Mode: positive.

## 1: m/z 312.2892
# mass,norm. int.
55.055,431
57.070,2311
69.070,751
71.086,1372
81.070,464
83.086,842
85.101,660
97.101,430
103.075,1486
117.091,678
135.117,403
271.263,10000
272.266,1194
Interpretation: Tentative composition C19H38NO2+. Confidence 0.75. RT 550 s.
Fragment ions: 55.055 = C4H7+; 57.070 = C4H9+; 69.070 = C5H9+; 71.086 = C5H11+; 81.070 = C6H9+; 83.086 = C6H11+; 85.101 = C6H13+; 97.101 = C7H13+; 103.075 = C5H11O2+; 117.091 = C6H13O2+; 135.117 = C10H15+; 271.263 = C17H35O2+ (loss of C2H3N)

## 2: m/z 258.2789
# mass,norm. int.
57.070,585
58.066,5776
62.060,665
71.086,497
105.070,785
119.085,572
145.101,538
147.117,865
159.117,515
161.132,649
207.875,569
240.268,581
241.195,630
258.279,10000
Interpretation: Composition C16H36NO+; not identified further. Confidence 0.98. RT 363 s.
Fragment ions: 57.070 = C4H9+; 58.066 = C3H8N+; 62.060 = C2H8NO+; 71.086 = C5H11+; 240.268 = C16H34N+ (loss of H2O); 258.279 = precursor

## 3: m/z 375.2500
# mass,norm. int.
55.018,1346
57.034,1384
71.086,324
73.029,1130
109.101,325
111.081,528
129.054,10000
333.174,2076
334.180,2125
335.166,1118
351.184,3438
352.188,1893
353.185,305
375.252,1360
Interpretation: Composition C21H36NaO4+; not identified further. This ion alone may not settle the call. Confidence 0.95. RT 390 s.
Fragment ions: 55.018 = C3H3O+; 57.034 = C3H5O+; 73.029 = C3H5O2+; 111.081 = C7H11O+; 129.054 = C6H9O3+; 375.252 = precursor

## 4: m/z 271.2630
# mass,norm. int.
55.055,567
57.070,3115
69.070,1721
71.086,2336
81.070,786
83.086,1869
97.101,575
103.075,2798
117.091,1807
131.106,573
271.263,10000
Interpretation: Likely formula C17H34O2 ([M+H]+, ion C17H35O2+). Likely class: Fatty Acyls. Confidence 0.98. RT 545 s.
Fragment ions: 55.055 = C4H7+; 57.070 = C4H9+; 69.070 = C5H9+; 71.086 = C5H11+; 81.070 = C6H9+; 83.086 = C6H11+; 97.101 = C7H13+; 103.075 = C5H11O2+; 117.091 = C6H13O2+; 131.106 = C7H15O2+; 271.263 = precursor

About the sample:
Organism: Mus musculus
MS platform: Q Exactive
Run details: material: uterus; sex: female; method: C18 reverse phase, positive ESI, Q Exactive; extract: methanol-water (1:1)
Study: ABX 3D Mouse Plates 17-21
Accession: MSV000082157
